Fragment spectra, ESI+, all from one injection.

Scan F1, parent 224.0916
115.0542 [0.464] <C9H7+>
117.0689 [0.222] <C9H9+>
133.0653 [0.188] <C9H9O+ loss of C2H5NO3>
143.0489 [0.392] <C10H7O+ loss of CH7NO3>
145.0636 [0.178] <C10H9O+ loss of CH5NO3>
160.0755 [0.207] <C10H10NO+ loss of CH2O2 + H2O>
161.0596 [1.000] <C10H9O2+ loss of CH5NO2>
162.0625 [0.162]
176.0700 [0.242] <C10H10NO2+ loss of CH4O2>
178.0864 [0.576] <C10H12NO2+ loss of CH2O2>
ID: Likely formula C11H13NO4 ([M+H]+, ion C11H14NO4+). RT 0.3 min.
Ranked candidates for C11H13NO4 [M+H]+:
  CC1(C(=O)O)NCCc2cc(O)c(O)cc21, p=0.33
  CC1NC(C(=O)O)Cc2cc(O)c(O)cc21, p=0.17
  other, p=0.50

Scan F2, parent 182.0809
91.0543 [1.000] <C7H7+ benzyl/tropylium>
92.0567 [0.093]
95.0492 [0.402] <C6H7O+ (*c1ccc(O)cc1)>
107.0490 [0.288] <C7H7O+ hydroxybenzyl>
118.0657 [0.102]
119.0487 [0.643] <C8H7O+ loss of CH5NO2>
120.0519 [0.083]
123.0441 [0.427] <C7H7O2+ loss of C2H5NO>
124.0478 [0.047]
136.0748 [0.460] <C8H10NO+ tyrosine immonium>
ID: C9H11NO3, seen as [M+H]+. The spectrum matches Tyrosine, NC(Cc1ccc(O)cc1)C(=O)O (MSI level 2). Class: Organic acids and derivatives / Carboxylic acids and derivatives. RT 0.4 min.

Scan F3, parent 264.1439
86.0965 [0.344] <C5H12N+>
98.0958 [0.056] <C6H12N+>
128.1067 [0.059] <C7H14NO+>
131.0575 [0.124]
132.1015 [0.590] <C6H14NO2+>
182.1175 [0.255] <C10H16NO2+ loss of CH6O4>
200.1280 [1.000] <C10H18NO3+ loss of CH2O2 + H2O>
201.1311 [0.115]
228.1222 [0.197] <C11H18NO4+ loss of 2 H2O>
246.1338 [0.063] <C11H20NO5+ loss of H2O>
ID: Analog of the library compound (CC(C)(C)C(N)C(=O)OCC(=O)C(O)C(O)C(O)CO); mass difference -30.0106, -CH2O. Formula C11H21NO6, [M+H]+. Treat the relationship as a lead only. RT 0.4 min.

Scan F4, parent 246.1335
84.0450 [0.233] <C4H6NO+>
87.0313 [0.143]
122.0957 [0.165] <C8H12N+>
126.0549 [0.196] <C6H8NO2+>
130.0496 [0.145] <C5H8NO3+>
131.0566 [0.213]
164.1060 [0.289] <C10H14NO+ loss of CH6O4>
182.1174 [0.476] <C10H16NO2+ loss of CH2O2 + H2O>
184.0978 [0.557]
200.1278 [1.000] <C10H18NO3+ loss of CH2O2>
ID: Likely formula C11H19NO5 ([M+H]+, ion C11H20NO5+). Class: Carboxylic acids and derivatives. RT 0.4 min.
Ranked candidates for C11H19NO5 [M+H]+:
  CC(C)CC(C(=O)O)N1CC(O)CC1C(=O)O, p=0.41
  CC(=O)C(CCC(=O)O)NC(C(=O)O)C(C)C (in silico), p=0.03
  other, p=0.56

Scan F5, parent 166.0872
77.0386 [0.038]
91.0543 [0.122] <C7H7+ benzyl/tropylium>
93.0698 [0.064] <C7H9+ (*Cc1ccccc1)>
102.0465 [0.031]
103.0541 [0.942] <C8H7+ loss of CH5NO2>
104.0576 [0.125]
118.0647 [0.034]
119.0723 [0.039]
120.0805 [1.000] <C8H10N+ phenylalanine immonium>
121.0837 [0.115]
ID: C9H11NO2, seen as [M+H]+; assigned to Phenylalanine, NC(Cc1ccccc1)C(=O)O. Class: Carboxylic acids and derivatives. RT 0.5 min.
Ranked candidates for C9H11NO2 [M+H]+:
  Phenylalanine, NC(Cc1ccccc1)C(=O)O, p=0.93
  other, p=0.07

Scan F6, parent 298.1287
120.0802 [0.322] <C8H10N+>
130.0650 [0.213] <C9H8N+>
131.0568 [0.167]
132.0802 [0.321] <C9H10N+>
144.0803 [0.218] <C10H10N+>
156.0805 [0.181] <C11H10N+>
216.1018 [0.207] <C13H14NO2+ loss of CH6O4>
234.1125 [1.000] <C13H16NO3+ loss of CH2O2 + H2O>
235.1156 [0.200]
262.1075 [0.317] <C14H16NO4+ loss of 2 H2O>
ID: Likely formula C14H19NO6 ([M+H]+, ion C14H20NO6+). Class: Carboxylic acids and derivatives. RT 0.5 min.
Ranked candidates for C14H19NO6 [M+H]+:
  O=C(O)C(Cc1ccccc1)NCC1(O)OCC(O)C1O, p=0.28
  O=CC(NC(Cc1ccccc1)C(=O)O)C(O)C(O)CO (in silico), p=0.05
  O=C(O)C(Cc1ccccc1)N=CC(O)C(O)C(O)CO (in silico), p=0.03
  other, p=0.64

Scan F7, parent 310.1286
103.0553 [0.174]
110.0713 [0.082]
120.0811 [1.000] <C8H10N+>
123.0446 [0.193] <C7H7O2+>
132.0812 [0.078] <C9H10N+>
136.0753 [0.248] <C8H10NO+>
165.0537 [0.205] <C9H9O3+>
166.0862 [0.234] <C9H12NO2+>
202.0845 [0.083]
213.1249 [0.102]
ID: Ion formula C15H20NO6+; adduct and structure open. RT 0.5 min.

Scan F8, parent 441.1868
120.0811 [0.582] <C8H10N+>
126.0537 [0.095]
138.0553 [1.000] <C7H8NO2+>
139.0585 [0.120]
144.0644 [0.217] <C6H10NO3+>
166.0851 [0.212] <C9H12NO2+>
168.0665 [0.259]
186.0754 [0.263] <C8H12NO4+>
210.0752 [0.080] <C10H12NO4+>
276.1073 [0.151] <C11H18NO7+>
ID: Likely formula C20H28N2O9 ([M+H]+, ion C20H29N2O9+). RT 0.5 min.

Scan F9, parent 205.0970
115.0539 [0.265] <C9H7+ loss of C2H6N2O2>
117.0581 [0.206] <C8H7N+•>
118.0647 [1.000] <C8H8N+ (*c1c[nH]c2ccccc12)>
130.0647 [0.185] <C9H8N+ indolylmethyl (quinolinium)>
132.0804 [0.272] <C9H10N+ (*Cc1c[nH]c2ccccc12)>
142.0645 [0.263] <C10H8N+ loss of CH5NO2>
143.0724 [0.587] <C10H9N+•>
144.0798 [0.362] <C10H10N+ loss of CH3NO2>
146.0597 [0.635] <C9H8NO+ loss of C2H5NO>
170.0598 [0.187] <C11H8NO+ loss of H2O + NH3>
ID: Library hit: Tryptophan; C11H12N2O2; [M+H]+; NC(Cc1c[nH]c2ccccc12)C(=O)O. Compound class: Organoheterocyclic compounds > Indoles and derivatives. RT 0.8 min.

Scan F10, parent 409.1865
118.0646 [0.032]
144.0801 [0.062] <C10H10N+>
146.0599 [0.293] <C9H8NO+>
147.0630 [0.029]
159.0917 [0.047] <C10H11N2+>
170.0603 [0.030]
188.0703 [1.000] <C11H10NO2+>
189.0737 [0.120]
205.0973 [0.100] <C11H13N2O2+>
ID: Ion formula C22H25N4O4+; adduct and structure open. Class: Indoles and derivatives. RT 0.8 min.
Ranked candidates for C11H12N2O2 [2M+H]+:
  Tryptophan, NC(Cc1c[nH]c2ccccc12)C(=O)O, p=0.30
  other, p=0.70

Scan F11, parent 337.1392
118.0648 [0.324] <C8H8N+>
130.0654 [0.295] <C9H8N+>
132.0806 [0.277] <C9H10N+>
142.0488 [0.199] <C6H8NO3+>
144.0794 [0.392]
146.0600 [1.000] <C9H8NO+>
156.0806 [0.252] <C11H10N+>
168.0805 [0.210] <C12H10N+>
188.0701 [0.745] <C11H10NO2+>
229.0981 [0.175]
ID: Likely formula C16H20N2O6 ([M+H]+, ion C16H21N2O6+). RT 0.9 min.
Ranked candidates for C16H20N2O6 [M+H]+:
  NC(Cc1cn(C2OCC(O)C(O)C2O)c2ccccc12)C(=O)O, p=0.11
  NC(Cc1cn(C2OC(CO)C(O)C2O)c2ccccc12)C(=O)O (in silico), p=0.09
  O=C(O)C1Cc2c([nH]c3ccccc23)C(C(O)C(O)C(O)CO)N1, p=0.08
  NC(Cc1c(C2OCC(O)C(O)C2O)[nH]c2ccccc12)C(=O)O, p=0.07
  other, p=0.65

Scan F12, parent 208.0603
92.0499 [0.066] <C6H6N+>
106.0629 [0.038]
107.0508 [0.028]
116.0491 [0.159] <C8H6N+ loss of C2H4O4>
117.0611 [0.028]
134.0606 [0.240] <C8H8NO+ loss of C2H2O3>
144.0435 [0.416] <C9H6NO+ loss of CH2O2 + H2O>
148.0398 [0.144] <C8H6NO2+ loss of C2H4O2>
162.0546 [1.000] <C9H8NO2+ loss of CH2O2>
163.0561 [0.122]
ID: Likely formula C10H9NO4 ([M+H]+, ion C10H10NO4+). Class: Indoles and derivatives. RT 1.4 min.
Ranked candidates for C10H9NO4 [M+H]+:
  2-(7-hydroxy-2-oxo-1,3-dihydroindol-3-yl)acetic acid, O=C(O)CC1C(=O)Nc2c(O)cccc21, p=0.14
  2-(6-hydroxy-2-oxo-1,3-dihydroindol-3-yl)acetic acid, O=C(O)CC1C(=O)Nc2cc(O)ccc21, p=0.05
  2-(5-hydroxy-2-oxo-1,3-dihydroindol-3-yl)acetic acid, O=C(O)CC1C(=O)Nc2ccc(O)cc21 (in silico), p=0.03
  other, p=0.78

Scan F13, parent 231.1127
130.0654 [0.201] <C9H8N+ indolylmethyl (quinolinium)>
143.0724 [0.705] <C10H9N+•>
144.0783 [0.118]
154.0632 [0.143]
156.0813 [0.202] <C11H10N+ loss of C2H5NO2>
157.0889 [0.111] <C11H11N+•>
158.0961 [1.000] <C11H12N+ loss of C2H3NO2>
159.0980 [0.135]
168.0796 [0.415] <C12H10N+ loss of CH5NO2>
169.0855 [0.122]
ID: C13H14N2O2, seen as [M+H]+. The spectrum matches Tetrahydroharman-3-carboxylic acid, CC1NC(C(=O)O)Cc2c1[nH]c1ccccc21 (MSI level 2). Compound class: Alkaloids and derivatives > Harmala alkaloids. RT 1.7 min.

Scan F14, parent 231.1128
117.0589 [0.150]
130.0655 [0.311] <C9H8N+>
143.0726 [0.749] <C10H9N+•>
144.0787 [0.136]
146.0597 [0.127] <C9H8NO+ loss of C4H7NO>
154.0654 [0.160] <C11H8N+ loss of C2H7NO2>
156.0798 [0.246] <C11H10N+ loss of C2H5NO2>
158.0954 [1.000] <C11H12N+ loss of C2H3NO2>
168.0800 [0.570] <C12H10N+ loss of CH5NO2>
169.0879 [0.286] <C12H11N+•>
ID: [M+H]+ of C13H14N2O2: Tetrahydroharman-3-carboxylic acid, CC1NC(C(=O)O)Cc2c1[nH]c1ccccc21, or an isomer much like it. Class: Harmala alkaloids. RT 2.3 min.
Ranked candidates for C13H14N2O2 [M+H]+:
  Tetrahydroharman-3-carboxylic acid, CC1NC(C(=O)O)Cc2c1[nH]c1ccccc21, p=0.36
  CC1c2c([nH]c3ccccc23)CNC1C(=O)O, p=0.04
  other, p=0.60

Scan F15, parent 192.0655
91.0526 [0.037]
104.0509 [0.027]
118.0637 [0.064]
128.0490 [0.718] <C9H6N+ loss of CH2O2 + H2O>
129.0523 [0.112]
132.0445 [0.238] <C8H6NO+ loss of C2H4O2>
144.0435 [0.028]
146.0597 [1.000] <C9H8NO+ loss of CH2O2>
147.0616 [0.124]
ID: [M+H]+, C10H9NO3, c1cccc2c1N=C(O)C2CC(=O)O, (2-oxo-2,3-dihydro-1H-indol-3-yl)acetic acid [level 2] The spectrum does not separate it from 2-oxo-1,2,3,4-tetrahydroquinoline-4-carboxylic acid (O=C1CC(C(=O)O)c2ccccc2N1). Belongs to Organoheterocyclic compounds > Indoles and derivatives. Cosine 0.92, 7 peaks. RT 2.4 min.

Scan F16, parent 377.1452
172.0866 [0.253] <C10H10N3+>
198.0665 [0.074] <C11H8N3O+>
200.0803 [0.055]
216.0773 [0.174]
218.0920 [0.036]
243.0869 [1.000]
244.0882 [0.085]
245.0890 [0.036]
359.1327 [0.059]
377.1444 [0.225]
ID: [M+H]+ of C17H20N4O6. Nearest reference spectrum Riboflavin, C(O)(C(O)CO)C(O)Cn1c2nc(=O)nc(O)c-2nc2cc(C)c(C)cc21; the fit is partial, so an isomer is as likely. (Organoheterocyclic compounds / Pteridines and derivatives). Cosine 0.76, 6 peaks. RT 2.8 min.

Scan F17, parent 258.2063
95.0860 [0.037]
222.1853 [0.558] <C14H24NO+ loss of 2 H2O>
223.1901 [0.068]
240.1955 [1.000] <C14H26NO2+ loss of H2O>
241.1990 [0.188]
258.2065 [0.210] <C14H28NO3+ (precursor)>
ID: Likely formula C14H27NO3 ([M+H]+, ion C14H28NO3+). RT 2.9 min.
Ranked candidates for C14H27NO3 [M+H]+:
  CC1NC(CCCCCCCC(=O)O)CCC1O, p=0.21
  other, p=0.79

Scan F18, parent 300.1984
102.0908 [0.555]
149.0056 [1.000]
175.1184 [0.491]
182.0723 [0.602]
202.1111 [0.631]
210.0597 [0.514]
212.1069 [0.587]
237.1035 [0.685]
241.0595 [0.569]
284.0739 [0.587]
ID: Unknown. RT 3.0 min.

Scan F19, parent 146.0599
89.0383 [0.074] <C7H5+ loss of C2H3NO>
90.0460 [0.084]
91.0542 [0.867] <C7H7+ loss of C2HNO>
92.0578 [0.072]
116.0513 [0.027]
117.0569 [1.000] <C8H7N+•>
118.0647 [0.742] <C8H8N+ loss of CO>
119.0675 [0.097]
ID: Ion formula C9H8NO+; adduct and structure open. RT 3.1 min.

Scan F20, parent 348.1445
211.0740 [0.242]
221.0957 [0.426] <C16H13O+>
225.0911 [1.000] <C15H13O2+>
231.0814 [0.275]
249.0906 [0.482] <C17H13O2+ loss of CH9NO4>
253.0855 [0.545] <C16H13O3+ loss of C2H9NO3>
267.1023 [0.862] <C17H15O3+ loss of CH7NO3>
271.0968 [0.604] <C16H15O4+ loss of C2H7NO2>
277.0847 [0.517] <C18H13O3+ loss of H9NO3>
295.0966 [0.863] <C18H15O4+ loss of 2 H2O + NH3>
ID: Likely formula C18H18O6 ([M+NH4]+, ion C18H22NO6+). RT 3.7 min.

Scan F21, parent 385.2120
107.0474 [0.053]
121.0641 [0.223] <C8H9O+>
122.0692 [0.043]
149.0598 [0.384] <C9H9O2+>
150.0617 [0.035]
220.1329 [1.000] <C13H18NO2+>
221.1378 [0.116]
237.1594 [0.355] <C13H21N2O2+>
238.1608 [0.043]
383.2076 [0.026]
ID: Ion formula C22H29N2O4+; adduct and structure open. RT 3.8 min.

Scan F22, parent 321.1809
108.0801 [0.751] <C7H10N+>
122.0961 [0.092] <C8H12N+>
126.0917 [0.261] <C7H12NO+>
136.0756 [0.870] <C8H10NO+>
137.0783 [0.116]
150.0907 [1.000] <C9H12NO+>
151.0935 [0.135]
168.1013 [0.573] <C9H14NO2+>
178.0858 [0.317] <C10H12NO2+>
196.0968 [0.241] <C10H14NO3+>
ID: Likely formula C17H24N2O4 ([M+H]+, ion C17H25N2O4+). RT 3.9 min.

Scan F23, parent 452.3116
83.0592 [0.019] <C4H7N2+>
110.0714 [0.412] <C5H8N3+>
111.0738 [0.023]
112.0874 [0.022] <C5H10N3+>
156.0761 [0.303] <C6H10N3O2+>
157.0805 [0.026]
406.3074 [0.340] <C23H40N3O3+ loss of CH2O2>
407.3071 [0.099]
408.3182 [0.049]
452.3116 [1.000] <C24H42N3O5+ (precursor)>
ID: Likely formula C24H41N3O5 ([M+H]+, ion C24H42N3O5+). Class: Carboxylic acids and derivatives. RT 4.3 min.
Ranked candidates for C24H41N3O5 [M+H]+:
  O=C(O)CCCCCCCCCCCCCCCCC(=O)NC(Cc1cnc[nH]1)C(=O)O (in silico), p=0.12
  O=C(CCCCCCCC1OC1CCCCCCCCO)NC(Cc1cnc[nH]1)C(=O)O (in silico), p=0.04
  other, p=0.84

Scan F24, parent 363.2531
121.1013 [0.420] <C9H13+>
145.1009 [0.337] <C11H13+>
147.1176 [0.356]
159.1164 [0.920] <C12H15+>
161.1309 [0.341]
199.1471 [0.303] <C15H19+>
253.1939 [1.000] <C19H25+>
271.2044 [0.508] <C19H27O+ loss of C3H8O3>
281.2249 [0.312] <C21H29+ loss of CH6O4>
327.2326 [0.713] <C22H31O2+ loss of 2 H2O>
ID: Likely formula C22H34O4 ([M+H]+, ion C22H35O4+). Class: Steroids and steroid derivatives. RT 4.4 min.
Ranked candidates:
  Dinorhyocholic acid, CC(C(=O)O)C1CCC2C3C(O)C(O)C4CC(O)CCC4(C)C3CCC12C as [M+H-H2O]+, p=0.12
  CC1C(=O)OC2CC3C4CCC5CC(O)C(O)CC5(C)C4CCC3(C)C21 as [M+H]+, p=0.09
  CC(C(=O)O)C1CCC2C3CCC4CC(O)CCC4(C)C3C(=O)CC12C as [M+H]+, p=0.08
  Dinoravicholic acid, CC(C(=O)O)C1C(O)CC2C3C(O)CC4CC(O)CCC4(C)C3CCC21C as [M+H-H2O]+, p=0.07
  other, p=0.64

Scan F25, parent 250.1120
134.0459 [0.491] <C5H4N5+>
135.0493 [0.066]
140.0271 [0.042] <C5H6N3S+>
149.9980 [0.063]
152.0556 [0.042]
165.0223 [0.240] <C6H5N4S+ loss of C5H11N>
167.0261 [0.097]
182.0497 [1.000] <C6H8N5S+ loss of C5H8>
183.0523 [0.110]
194.0496 [0.109] <C7H8N5S+ loss of C4H8>
ID: Likely formula C11H15N5S ([M+H]+, ion C11H16N5S+). Class: Imidazopyrimidines. RT 4.5 min.
Ranked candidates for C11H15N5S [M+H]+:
  N-(3-methylbut-2-enyl)-2-methylsulfanyl-7H-purin-6-amine, CSc1nc(NCC=C(C)C)c2[nH]cnc2n1, p=0.34
  other, p=0.66

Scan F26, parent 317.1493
184.1133 [0.081]
201.1020 [0.097] <C12H13N2O+>
201.1366 [0.163]
229.1332 [1.000] <C14H17N2O+ loss of C3H4O3>
230.1352 [0.163]
240.0884 [0.085]
257.1275 [0.420] <C15H17N2O2+ loss of C2H4O2>
258.1303 [0.114]
271.1427 [0.142] <C16H19N2O2+ loss of CH2O2>
289.1524 [0.128]
ID: Likely formula C17H20N2O4 ([M+H]+, ion C17H21N2O4+). RT 4.5 min.

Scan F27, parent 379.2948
147.0798 [0.425] <C10H11O+>
161.0955 [0.202] <C11H13O+>
163.0747 [0.355] <C10H11O2+>
175.0748 [0.385] <C11H11O2+>
175.1111 [0.273] <C12H15O+>
227.1794 [0.209]
245.1895 [0.386] <C17H25O+>
273.1843 [0.365]
344.2570 [1.000] <C22H34NO2+ loss of H2O + NH3>
361.2839 [0.695] <C22H37N2O2+ loss of H2O>
ID: Ion formula probably C22H39N2O3+. RT 4.8 min.

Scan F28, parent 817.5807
159.1168 [0.051] <C12H15+>
195.1371 [0.028]
273.1827 [0.032]
319.2385 [0.033]
337.2523 [0.095] <C24H33O+>
355.2627 [1.000] <C24H35O2+>
356.2657 [0.232]
373.2735 [0.422] <C24H37O3+>
374.2754 [0.114]
379.2941 [0.026]
ID: Ion formula C48H81O10+; adduct and structure open. Class: Steroids and steroid derivatives. RT 4.8 min.
Ranked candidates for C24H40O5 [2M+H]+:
  cholic acid, CC(CCC(=O)O)C1CCC2C3C(O)CC4CC(O)CCC4(C)C3CC(O)C12C, p=0.30
  other, p=0.70

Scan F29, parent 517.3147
173.1320 [0.927] <C13H17+>
175.1470 [1.000] <C13H19+>
185.1316 [0.703] <C14H17+>
187.1462 [0.554]
193.1571 [0.455]
199.1475 [0.425] <C15H19+>
221.1531 [0.667] <C14H21O2+>
435.2874 [0.491] <C29H39O3+ loss of CH6O4>
453.2987 [0.864] <C29H41O4+ loss of CH2O2 + H2O>
481.2940 [0.498] <C30H41O5+ loss of 2 H2O>
ID: Likely formula C30H44O7 ([M+H]+, ion C30H45O7+). RT 4.8 min.

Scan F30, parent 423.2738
95.0852 [0.427] <C7H11+>
145.1016 [0.439] <C11H13+>
147.1160 [0.346] <C11H15+>
159.1163 [0.357] <C12H15+>
323.2381 [0.526]
341.2461 [1.000] <C23H33O2+ loss of CH6O4>
342.2502 [0.383]
351.2290 [0.487]
369.2417 [0.373] <C24H33O3+ loss of 3 H2O>
405.2617 [0.879] <C24H37O5+ loss of H2O>
ID: Likely formula C24H38O6 ([M+H]+, ion C24H39O6+). RT 5.1 min.

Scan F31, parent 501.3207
133.1021 [0.496]
145.1010 [0.990] <C11H13+>
147.1171 [0.418] <C11H15+>
171.1167 [0.416] <C13H15+>
173.1319 [0.929] <C13H17+>
175.1480 [1.000] <C13H19+>
177.1631 [0.441] <C13H21+>
187.1474 [0.523] <C14H19+>
215.1413 [0.416]
349.2736 [0.450] <C22H37O3+>
ID: Likely formula C30H44O6 ([M+H]+, ion C30H45O6+). RT 5.1 min.

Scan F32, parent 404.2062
85.0303 [0.057]
91.0548 [0.055] <C7H7+>
93.0701 [0.292] <C7H9+>
105.0697 [1.000] <C8H9+>
106.0733 [0.105]
111.0428 [0.063]
121.0646 [0.844] <C8H9O+>
121.0988 [0.060]
122.0683 [0.106]
129.0536 [0.146] <C6H9O3+>
ID: Likely formula C22H26O6 ([M+NH4]+, ion C22H30NO6+). RT 5.3 min.
Ranked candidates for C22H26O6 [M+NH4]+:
  Cc1ccc(C2OC3COC(c4ccc(C)cc4)OC3C(C(O)CO)O2)cc1, p=0.47
  Cc1ccc(C2OCC(C(O)C(O)C3COC(c4ccc(C)cc4)O3)O2)cc1, p=0.09
  Cc1ccccc1C1OC2COC(c3ccccc3C)OC2C(C(O)CO)O1, p=0.04
  Cc1ccc(C2OCC(C3OC(c4ccc(C)cc4)OC3C(O)CO)O2)cc1, p=0.03
  other, p=0.37

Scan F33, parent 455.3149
147.1159 [0.426] <C11H15+>
149.0967 [0.433] <C10H13O+>
159.1172 [1.000] <C12H15+>
173.1317 [0.418] <C13H17+>
175.1486 [0.444] <C13H19+>
185.1331 [0.326] <C14H17+>
187.1494 [0.585]
189.1634 [0.302] <C14H21+>
201.1647 [0.308]
437.3023 [0.373]
ID: Ion formula C29H43O4+; adduct and structure open. RT 5.4 min.

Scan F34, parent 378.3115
95.0605 [0.087] <C5H7N2+>
240.2681 [0.041] <C16H34N+>
303.2779 [0.043] <C20H35N2+ loss of C2H5NO2>
305.2950 [1.000] <C20H37N2+ loss of C2H3NO2>
306.2974 [0.209]
317.2955 [0.038]
332.3051 [0.436] <C21H38N3+ loss of CH2O2>
333.3069 [0.084]
334.3193 [0.155]
378.3112 [0.338] <C22H40N3O2+ (precursor)>
ID: Likely formula C22H39N3O2 ([M+H]+, ion C22H40N3O2+). Class: Carboxylic acids and derivatives. RT 5.5 min.
Ranked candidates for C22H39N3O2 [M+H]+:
  CCCCCCCCCCCCCCCC1NC(C(=O)O)Cc2[nH]cnc21 (in silico), p=0.19
  other, p=0.81

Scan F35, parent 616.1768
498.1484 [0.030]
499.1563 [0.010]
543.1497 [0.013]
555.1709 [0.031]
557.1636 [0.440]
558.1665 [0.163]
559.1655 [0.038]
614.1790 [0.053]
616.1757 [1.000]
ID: No annotation. RT 5.5 min.

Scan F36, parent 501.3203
149.0956 [0.615] <C10H13O+>
173.1322 [0.464] <C13H17+>
175.1480 [1.000] <C13H19+>
185.1326 [0.723] <C14H17+>
187.1472 [0.599] <C14H19+>
199.1476 [0.562] <C15H19+>
201.1629 [0.390] <C15H21+>
233.1539 [0.545] <C15H21O2+>
455.3139 [0.474] <C29H43O4+ loss of CH2O2>
483.3082 [0.365] <C30H43O5+ loss of H2O>
ID: Ion formula C30H45O6+; adduct and structure open. RT 5.6 min.

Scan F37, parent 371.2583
145.1010 [0.693] <C11H13+>
147.1157 [1.000] <C11H15+>
159.1192 [0.331]
169.1009 [0.227] <C13H13+>
197.1316 [0.411] <C15H17+>
199.1478 [0.272] <C15H19+>
211.1480 [0.303] <C16H19+>
213.1632 [0.371] <C16H21+>
307.2398 [0.256]
325.2564 [0.540]
ID: Ion formula C24H35O3+; adduct and structure open. Class: Steroids and steroid derivatives. RT 5.7 min.
Ranked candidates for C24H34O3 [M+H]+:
  CC(CCC(=O)O)C1CCC2C3C=CC4C=CCCC4(C)C3CC(=O)C12C (in silico), p=0.10
  3-Oxo-5beta-chola-8(14),11-dien-24-oic Acid, CC(CCC(=O)O)C1CCC2=C3CCC4CC(=O)CCC4(C)C3C=CC21C, p=0.04
  other, p=0.86

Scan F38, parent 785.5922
195.1373 [0.033]
337.2517 [0.090] <C24H33O+>
338.2560 [0.036]
339.2676 [0.092] <C24H35O+>
355.2619 [0.245] <C24H35O2+>
356.2660 [0.141]
357.2788 [1.000] <C24H37O2+>
358.2829 [0.324]
373.2728 [0.128] <C24H37O3+>
374.2782 [0.051]
ID: Ion formula C48H81O8+; adduct and structure open. Class: Steroids and steroid derivatives. RT 5.9 min.
Ranked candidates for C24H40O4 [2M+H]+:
  Deoxycholic acid, CC(CCC(=O)O)C1CCC2C3CCC4CC(O)CCC4(C)C3CC(O)C12C, p=0.30
  ChenoDeoxyCholic acid, CC(CCC(=O)O)C1CCC2C3C(O)CC4CC(O)CCC4(C)C3CCC12C, p=0.13
  Hyodeoxycholic acid, CC(CCC(=O)O)C1CCC2C3CC(O)C4CC(O)CCC4(C)C3CCC12C, p=0.05
  CC(CCC(=O)O)C1CCC2C3CCC4CC(O)CCC4(C)C3C(O)CC12C, p=0.04
  1beta,3alpha-Dihydroxy-5beta-cholan-24-oic Acid, CC(CCC(=O)O)C1CCC2C3CCC4CC(O)CC(O)C4(C)C3CCC12C, p=0.03
  other, p=0.45

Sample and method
Organism or sample type: Mus musculus
MS platform: impact
Study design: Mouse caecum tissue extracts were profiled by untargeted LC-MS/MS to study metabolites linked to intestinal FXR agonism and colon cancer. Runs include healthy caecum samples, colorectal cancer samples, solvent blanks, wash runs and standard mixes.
Extract: methanol-water (1:1)
Method: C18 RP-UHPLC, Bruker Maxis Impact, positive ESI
Material: caecum tissue
Health: healthy
Title: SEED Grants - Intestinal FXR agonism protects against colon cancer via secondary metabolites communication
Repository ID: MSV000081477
